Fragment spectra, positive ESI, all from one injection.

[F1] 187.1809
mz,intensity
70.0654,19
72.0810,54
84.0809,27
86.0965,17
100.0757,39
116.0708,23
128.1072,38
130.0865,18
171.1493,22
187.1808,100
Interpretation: The ion is C10H23N2O+. tR 17 s.
Fragment ions: m/z 187.1808 C10H23N2O+ (precursor) | m/z 171.1493 C9H19N2O+ loss of CH4 | m/z 128.1072 C7H14NO+ loss of C3H9N | m/z 100.0757 C5H10NO+ loss of C5H13N | m/z 86.0965 C5H12N+ | m/z 84.0809 C5H10N+ | m/z 72.0810 C4H10N+ | m/z 70.0654 C4H8N+
Chance of each structure for C10H23N2O [M]+: 5-acetamidopentyl(trimethyl)azanium, CC(=O)NCCCCC[N+](C)(C)C 23% | other 77%

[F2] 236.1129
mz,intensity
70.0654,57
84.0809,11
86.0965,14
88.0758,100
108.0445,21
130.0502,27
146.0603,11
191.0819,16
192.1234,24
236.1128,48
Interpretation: Likely formula C9H17NO6 ([M+H]+, ion C9H18NO6+). tR 21 s.
Fragment ions: m/z 236.1128 C9H18NO6+ (precursor) | m/z 192.1234 C8H18NO4+ loss of CO2 | m/z 146.0603 C9H8NO+ loss of H10O5 | m/z 130.0502 C5H8NO3+ | m/z 108.0445 C6H6NO+ | m/z 88.0758 C4H10NO+ | m/z 86.0965 C5H12N+ | m/z 84.0809 C5H10N+ | m/z 70.0654 C4H8N+

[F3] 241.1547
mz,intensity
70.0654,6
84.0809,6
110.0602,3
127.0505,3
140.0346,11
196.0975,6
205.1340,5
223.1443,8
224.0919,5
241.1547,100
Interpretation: The ion is C12H21N2O3+. tR 27 s.
Fragment ions: m/z 241.1547 C12H21N2O3+ (precursor) | m/z 223.1443 C12H19N2O2+ loss of H2O | m/z 205.1340 C12H17N2O+ loss of 2 H2O | m/z 196.0975 C10H14NO3+ loss of C2H7N | m/z 140.0346 C6H6NO3+ | m/z 127.0505 C5H7N2O2+ | m/z 110.0602 C6H8NO+ | m/z 84.0809 C5H10N+ | m/z 70.0654 C4H8N+

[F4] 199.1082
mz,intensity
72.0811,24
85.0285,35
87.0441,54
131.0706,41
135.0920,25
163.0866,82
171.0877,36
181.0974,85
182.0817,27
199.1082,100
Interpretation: Level 4: C9H14N2O3 | [M+H]+. tR 28 s.
Fragment ions: m/z 199.1082 C9H15N2O3+ (precursor) | m/z 182.0817 C9H12NO3+ loss of NH3 | m/z 181.0974 C9H13N2O2+ loss of H2O | m/z 163.0866 C9H11N2O+ loss of 2 H2O | m/z 135.0920 C8H11N2+ loss of CH2O2 + H2O | m/z 131.0706 C6H11O3+ loss of C3H4N2 | m/z 87.0441 C4H7O2+ | m/z 85.0285 C4H5O2+ | m/z 72.0811 C4H10N+

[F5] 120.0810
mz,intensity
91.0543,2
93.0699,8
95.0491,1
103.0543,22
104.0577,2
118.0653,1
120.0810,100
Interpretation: The ion is C8H10N+. tR 31 s.
Fragment ions: m/z 120.0810 C8H10N+ (precursor) | m/z 103.0543 C8H7+ loss of NH3 | m/z 93.0699 C7H9+ loss of HCN | m/z 91.0543 C7H7+ loss of CH3N

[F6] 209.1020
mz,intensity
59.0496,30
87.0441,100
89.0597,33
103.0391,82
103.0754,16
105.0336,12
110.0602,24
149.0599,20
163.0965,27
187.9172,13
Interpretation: The ion is C8H17O6+. tR 34 s.
Fragment ions: m/z 163.0965 C7H15O4+ loss of CH2O2 | m/z 105.0336 C7H5O+ | m/z 103.0754 C5H11O2+ | m/z 103.0391 C4H7O3+ | m/z 89.0597 C4H9O2+ | m/z 87.0441 C4H7O2+ | m/z 59.0496 C3H7O+

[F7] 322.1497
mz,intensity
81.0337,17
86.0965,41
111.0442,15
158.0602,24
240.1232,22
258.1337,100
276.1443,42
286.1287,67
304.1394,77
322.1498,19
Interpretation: Likely formula C13H23NO8 ([M+H]+, ion C13H24NO8+). Likely class: Carboxylic acids and derivatives. tR 35 s.
Fragment ions: m/z 322.1498 C13H24NO8+ (precursor) | m/z 304.1394 C13H22NO7+ loss of H2O | m/z 286.1287 C13H20NO6+ loss of 2 H2O | m/z 276.1443 C12H22NO6+ loss of CH2O2 | m/z 258.1337 C12H20NO5+ loss of CH2O2 + H2O | m/z 240.1232 C12H18NO4+ loss of CH6O4 | m/z 158.0602 C10H8NO+ | m/z 111.0442 C6H7O2+ | m/z 86.0965 C5H12N+ | m/z 81.0337 C5H5O+

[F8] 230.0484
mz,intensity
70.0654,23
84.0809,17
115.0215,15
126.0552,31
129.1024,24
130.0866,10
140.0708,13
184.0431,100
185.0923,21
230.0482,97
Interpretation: The ion is C9H12NO4S+. Likely class: Carboxylic acids and derivatives. tR 36 s.
Fragment ions: m/z 230.0482 C9H12NO4S+ (precursor) | m/z 184.0431 C8H10NO2S+ loss of CH2O2 | m/z 140.0708 C7H10NO2+ loss of C2H2O2S | m/z 130.0866 C6H12NO2+ loss of C3O2S | m/z 126.0552 C6H8NO2+ | m/z 115.0215 C5H7OS+ | m/z 84.0809 C5H10N+ | m/z 70.0654 C4H8N+

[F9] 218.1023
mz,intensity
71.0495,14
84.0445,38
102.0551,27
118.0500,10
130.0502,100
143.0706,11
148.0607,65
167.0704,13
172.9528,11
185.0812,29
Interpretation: Likely formula C9H15NO5 ([M+H]+, ion C9H16NO5+). Likely class: Carboxylic acids and derivatives. tR 46 s.
Fragment ions: m/z 148.0607 C5H10NO4+ loss of C4H6O | m/z 143.0706 C7H11O3+ loss of C2H5NO2 | m/z 130.0502 C5H8NO3+ loss of C4H8O2 | m/z 118.0500 C4H8NO3+ | m/z 102.0551 C4H8NO2+ | m/z 84.0445 C4H6NO+ | m/z 71.0495 C4H7O+
Chance of each structure for C9H15NO5 [M+H]+: 2-(butanoylamino)pentanedioic acid, CCCC(=O)NC(CCC(=O)O)C(=O)O 40% | other 60%

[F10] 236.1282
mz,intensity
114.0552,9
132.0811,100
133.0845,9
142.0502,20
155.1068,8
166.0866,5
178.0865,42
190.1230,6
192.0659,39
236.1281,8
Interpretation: The ion is C13H18NO3+. tR 61 s.
Fragment ions: m/z 236.1281 C13H18NO3+ (precursor) | m/z 192.0659 C10H10NO3+ loss of C3H8 | m/z 190.1230 C12H16NO+ loss of CH2O2 | m/z 178.0865 C10H12NO2+ loss of C3H6O | m/z 166.0866 C9H12NO2+ loss of C4H6O | m/z 155.1068 C9H15O2+ loss of C4H3NO | m/z 142.0502 C6H8NO3+ loss of C7H10 | m/z 132.0811 C9H10N+ | m/z 114.0552 C5H8NO2+

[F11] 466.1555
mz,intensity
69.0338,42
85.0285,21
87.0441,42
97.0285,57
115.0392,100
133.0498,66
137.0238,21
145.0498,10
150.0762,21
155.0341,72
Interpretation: The ion is C18H28NO13+. tR 62 s.
Fragment ions: m/z 155.0341 C7H7O4+ | m/z 150.0762 C5H12NO4+ | m/z 145.0498 C6H9O4+ | m/z 137.0238 C7H5O3+ | m/z 133.0498 C5H9O4+ | m/z 115.0392 C5H7O3+ | m/z 97.0285 C5H5O2+ | m/z 87.0441 C4H7O2+ | m/z 85.0285 C4H5O2+ | m/z 69.0338 C4H5O+

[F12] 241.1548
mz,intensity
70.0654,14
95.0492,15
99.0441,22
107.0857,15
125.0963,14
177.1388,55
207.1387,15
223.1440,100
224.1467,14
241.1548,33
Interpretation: Likely formula C12H20N2O3 ([M+H]+, ion C12H21N2O3+). tR 122 s.
Fragment ions: m/z 241.1548 C12H21N2O3+ (precursor) | m/z 223.1440 C12H19N2O2+ loss of H2O | m/z 177.1388 C11H17N2+ loss of CH2O2 + H2O | m/z 125.0963 C8H13O+ | m/z 107.0857 C8H11+ | m/z 99.0441 C5H7O2+ | m/z 95.0492 C6H7O+ | m/z 70.0654 C4H8N+

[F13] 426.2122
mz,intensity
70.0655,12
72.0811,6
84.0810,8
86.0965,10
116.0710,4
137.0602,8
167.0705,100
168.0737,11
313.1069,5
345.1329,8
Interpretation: Likely formula C21H28O8 ([M+NH4]+, ion C21H32NO8+). tR 130 s.
Fragment ions: m/z 345.1329 C19H21O6+ loss of C2H11NO2 | m/z 313.1069 C18H17O5+ | m/z 167.0705 C9H11O3+ | m/z 137.0602 C8H9O2+

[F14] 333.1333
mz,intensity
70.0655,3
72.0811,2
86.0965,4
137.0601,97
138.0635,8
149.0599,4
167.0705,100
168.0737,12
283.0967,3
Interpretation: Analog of Epiafzelechin Trimethyl Ether (COc1ccc(C2Oc3cc(OC)cc(OC)c3CC2O)cc1); mass difference +15.9949, +O. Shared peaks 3, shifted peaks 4. Likely C18H20O6, observed as [M+H]+. The formula is firmer than the structure. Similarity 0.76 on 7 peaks. tR 130 s.
Fragment ions: m/z 167.0705 C9H11O3+ | m/z 137.0601 C8H9O2+

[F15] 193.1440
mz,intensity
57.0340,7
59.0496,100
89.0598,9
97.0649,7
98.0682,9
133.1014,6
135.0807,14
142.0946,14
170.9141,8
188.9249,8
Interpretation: Likely formula C9H20O4 ([M+H]+, ion C9H21O4+). Likely class: Organooxygen compounds. tR 130 s.
Fragment ions: m/z 97.0649 C6H9O+ loss of C3H12O3 | m/z 89.0598 C4H9O2+ | m/z 59.0496 C3H7O+ | m/z 57.0340 C3H5O+

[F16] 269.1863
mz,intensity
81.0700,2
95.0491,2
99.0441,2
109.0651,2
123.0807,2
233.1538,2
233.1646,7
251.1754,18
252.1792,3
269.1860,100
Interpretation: Likely formula C14H24N2O3 ([M+H]+, ion C14H25N2O3+). tR 141 s.
Fragment ions: m/z 269.1860 C14H25N2O3+ (precursor) | m/z 251.1754 C14H23N2O2+ loss of H2O | m/z 233.1646 C14H21N2O+ loss of 2 H2O | m/z 123.0807 C8H11O+ | m/z 109.0651 C7H9O+ | m/z 99.0441 C5H7O2+ | m/z 95.0491 C6H7O+ | m/z 81.0700 C6H9+

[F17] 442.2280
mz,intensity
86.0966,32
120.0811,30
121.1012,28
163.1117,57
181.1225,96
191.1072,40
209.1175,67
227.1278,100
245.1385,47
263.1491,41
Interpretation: The ion is C18H36NO11+. tR 153 s.
Fragment ions: m/z 263.1491 C12H23O6+ | m/z 245.1385 C12H21O5+ | m/z 227.1278 C12H19O4+ | m/z 209.1175 C12H17O3+ | m/z 191.1072 C12H15O2+ | m/z 181.1225 C11H17O2+ | m/z 163.1117 C11H15O+ | m/z 121.1012 C9H13+

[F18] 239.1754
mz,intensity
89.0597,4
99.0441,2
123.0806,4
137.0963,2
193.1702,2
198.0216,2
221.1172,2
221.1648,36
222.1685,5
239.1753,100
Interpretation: Likely formula C13H22N2O2 ([M+H]+, ion C13H23N2O2+). tR 158 s.
Fragment ions: m/z 239.1753 C13H23N2O2+ (precursor) | m/z 221.1648 C13H21N2O+ loss of H2O | m/z 193.1702 C12H21N2+ loss of CH2O2 | m/z 137.0963 C9H13O+ | m/z 123.0806 C8H11O+ | m/z 99.0441 C5H7O2+

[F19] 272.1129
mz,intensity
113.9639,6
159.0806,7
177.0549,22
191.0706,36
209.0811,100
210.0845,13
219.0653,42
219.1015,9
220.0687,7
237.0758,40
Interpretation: Likely formula C12H14O6 ([M+NH4]+, ion C12H18NO6+). tR 160 s.
Fragment ions: m/z 237.0758 C12H13O5+ loss of H2O + NH3 | m/z 219.0653 C12H11O4+ loss of 2 H2O + NH3 | m/z 209.0811 C11H13O4+ loss of CH5NO2 | m/z 191.0706 C11H11O3+ loss of CH7NO3 | m/z 177.0549 C10H9O3+ loss of C2H9NO3 | m/z 159.0806 C11H11O+

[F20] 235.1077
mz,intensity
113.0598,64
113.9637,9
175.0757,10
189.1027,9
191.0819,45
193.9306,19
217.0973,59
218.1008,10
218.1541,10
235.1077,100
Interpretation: The ion is C12H15N2O3+. tR 166 s.
Fragment ions: m/z 235.1077 C12H15N2O3+ (precursor) | m/z 217.0973 C12H13N2O2+ loss of H2O | m/z 191.0819 C10H11N2O2+ loss of C2H4O | m/z 189.1027 C11H13N2O+ loss of CH2O2 | m/z 175.0757 C11H11O2+ loss of CH4N2O | m/z 113.0598 C6H9O2+

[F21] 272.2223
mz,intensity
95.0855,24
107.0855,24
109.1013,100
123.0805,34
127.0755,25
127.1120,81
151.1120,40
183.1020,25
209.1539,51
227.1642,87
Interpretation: Likely formula C15H26O3 ([M+NH4]+, ion C15H30NO3+). tR 169 s.
Fragment ions: m/z 227.1642 C13H23O3+ loss of C2H7N | m/z 209.1539 C13H21O2+ loss of C2H9NO | m/z 127.1120 C8H15O+ | m/z 127.0755 C7H11O2+ | m/z 123.0805 C8H11O+ | m/z 109.1013 C8H13+ | m/z 107.0855 C8H11+ | m/z 95.0855 C7H11+

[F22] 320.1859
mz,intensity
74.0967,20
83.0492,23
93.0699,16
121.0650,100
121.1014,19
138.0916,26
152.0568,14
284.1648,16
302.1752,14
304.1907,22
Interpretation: Likely formula C18H25NO4 ([M+H]+, ion C18H26NO4+). Likely class: Phenols. tR 171 s.
Fragment ions: m/z 302.1752 C18H24NO3+ loss of H2O | m/z 284.1648 C18H22NO2+ loss of 2 H2O | m/z 138.0916 C8H12NO+ | m/z 121.1014 C9H13+ | m/z 121.0650 C8H9O+ | m/z 93.0699 C7H9+ | m/z 83.0492 C5H7O+ | m/z 74.0967 C4H12N+

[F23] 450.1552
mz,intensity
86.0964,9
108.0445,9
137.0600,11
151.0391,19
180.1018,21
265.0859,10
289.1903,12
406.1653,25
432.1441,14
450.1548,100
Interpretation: Likely formula C25H23NO7 ([M+H]+, ion C25H24NO7+). tR 172 s.
Fragment ions: m/z 450.1548 C25H24NO7+ (precursor) | m/z 432.1441 C25H22NO6+ loss of H2O | m/z 406.1653 C24H24NO5+ loss of CO2 | m/z 265.0859 C17H13O3+ | m/z 180.1018 C10H14NO2+ | m/z 151.0391 C8H7O3+ | m/z 137.0600 C8H9O2+ | m/z 108.0445 C6H6NO+ | m/z 86.0964 C5H12N+

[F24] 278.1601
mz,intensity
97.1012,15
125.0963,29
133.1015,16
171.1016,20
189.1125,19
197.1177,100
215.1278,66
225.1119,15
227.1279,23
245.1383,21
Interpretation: Likely formula C12H20O6 ([M+NH4]+, ion C12H24NO6+). tR 173 s.
Fragment ions: m/z 225.1119 C12H17O4+ loss of 2 H2O + NH3 | m/z 215.1278 C11H19O4+ loss of CH5NO2 | m/z 197.1177 C11H17O3+ loss of CH7NO3 | m/z 189.1125 C9H17O4+ loss of C3H7NO2 | m/z 171.1016 C9H15O3+ | m/z 133.1015 C10H13+ | m/z 125.0963 C8H13O+ | m/z 97.1012 C7H13+
Chance of each structure for C12H20O6 [M+NH4]+: O=C(O)CCCCCCCC(=O)CC(O)C(=O)O (in silico) 14% | 8-[(2S,4S)-2,4-dihydroxy-3-oxooxolan-2-yl]octanoic acid, O=C(O)CCCCCCCC1(O)OCC(O)C1=O 9% | other 77%

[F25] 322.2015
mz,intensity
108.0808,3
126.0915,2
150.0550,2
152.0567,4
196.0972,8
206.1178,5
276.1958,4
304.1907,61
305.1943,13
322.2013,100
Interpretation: Likely formula C18H27NO4 ([M+H]+, ion C18H28NO4+). tR 176 s.
Fragment ions: m/z 322.2013 C18H28NO4+ (precursor) | m/z 304.1907 C18H26NO3+ loss of H2O | m/z 276.1958 C17H26NO2+ loss of CH2O2 | m/z 206.1178 C12H16NO2+ | m/z 196.0972 C10H14NO3+ | m/z 108.0808 C7H10N+
Chance of each structure for C18H27NO4 [M+H]+: 7-[5-[(E)-3-oxooct-1-enyl]-1,3-oxazol-4-yl]heptanoic acid, CCCCCC(=O)C=Cc1ocnc1CCCCCCC(=O)O 5% | 4-(10-carboxydecylamino)benzoic acid, O=C(O)CCCCCCCCCCNc1ccc(C(=O)O)cc1 5% | other 90%

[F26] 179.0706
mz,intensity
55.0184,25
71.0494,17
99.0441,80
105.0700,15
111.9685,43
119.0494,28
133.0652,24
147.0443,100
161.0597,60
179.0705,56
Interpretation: The ion is C10H11O3+. tR 180 s.
Fragment ions: m/z 179.0705 C10H11O3+ (precursor) | m/z 161.0597 C10H9O2+ loss of H2O | m/z 147.0443 C9H7O2+ loss of CH4O | m/z 133.0652 C9H9O+ loss of CH2O2 | m/z 119.0494 C8H7O+ loss of C2H4O2 | m/z 105.0700 C8H9+ loss of C2H2O3 | m/z 99.0441 C5H7O2+ loss of C5H4O | m/z 71.0494 C4H7O+ | m/z 55.0184 C3H3O+

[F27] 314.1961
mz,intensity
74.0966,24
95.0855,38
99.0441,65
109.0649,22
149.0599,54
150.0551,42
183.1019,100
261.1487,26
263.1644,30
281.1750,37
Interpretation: Best ion formula, uncertain: C16H28NO5+. tR 181 s.
Fragment ions: m/z 261.1487 C16H21O3+ loss of 2 H2O + NH3 | m/z 183.1019 C10H15O3+ | m/z 150.0551 C8H8NO2+ | m/z 149.0599 C9H9O2+ | m/z 109.0649 C7H9O+ | m/z 99.0441 C5H7O2+ | m/z 95.0855 C7H11+

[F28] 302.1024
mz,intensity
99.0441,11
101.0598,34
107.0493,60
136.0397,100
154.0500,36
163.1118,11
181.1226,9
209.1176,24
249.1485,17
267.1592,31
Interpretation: Likely formula C16H15NO5 ([M+H]+, ion C16H16NO5+). tR 187 s.
Fragment ions: m/z 154.0500 C7H8NO3+ | m/z 136.0397 C7H6NO2+ | m/z 107.0493 C7H7O+ | m/z 101.0598 C5H9O2+ | m/z 99.0441 C5H7O2+

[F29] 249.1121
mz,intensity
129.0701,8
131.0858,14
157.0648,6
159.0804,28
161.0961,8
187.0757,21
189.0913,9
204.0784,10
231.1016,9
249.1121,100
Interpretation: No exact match. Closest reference: 1-[3-hydroxy-2-(2-hydroxypropan-2-yl)-2,3-dihydro-1-benzofuran-5-yl]ethanone, CC(=O)c1ccc2c(c1)C(O)C(C(C)(C)O)O2 ([M+H-H2O]+ 219.1016), shifted by +30.0106 (+CH2O). (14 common, 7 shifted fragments) That gives C14H17O4+. The link is tentative. tR 188 s.
Fragment ions: m/z 249.1121 C14H17O4+ (precursor) | m/z 231.1016 C14H15O3+ loss of H2O | m/z 204.0784 C12H12O3+• | m/z 189.0913 C12H13O2+ loss of C2H4O2 | m/z 187.0757 C12H11O2+ loss of C2H6O2 | m/z 161.0961 C11H13O+ loss of C3H4O3 | m/z 159.0804 C11H11O+ loss of C3H6O3 | m/z 157.0648 C11H9O+ loss of C3H8O3 | m/z 131.0858 C10H11+ | m/z 129.0701 C10H9+

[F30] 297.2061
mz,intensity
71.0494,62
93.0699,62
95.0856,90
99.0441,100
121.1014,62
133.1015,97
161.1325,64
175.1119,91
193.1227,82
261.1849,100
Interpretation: The ion is C17H29O4+. tR 188 s.
Fragment ions: m/z 261.1849 C17H25O2+ loss of 2 H2O | m/z 193.1227 C12H17O2+ | m/z 161.1325 C12H17+ | m/z 133.1015 C10H13+ | m/z 121.1014 C9H13+ | m/z 99.0441 C5H7O2+ | m/z 95.0856 C7H11+ | m/z 93.0699 C7H9+ | m/z 71.0494 C4H7O+

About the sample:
Source: Homo sapiens
MS platform: Q Exactive
Study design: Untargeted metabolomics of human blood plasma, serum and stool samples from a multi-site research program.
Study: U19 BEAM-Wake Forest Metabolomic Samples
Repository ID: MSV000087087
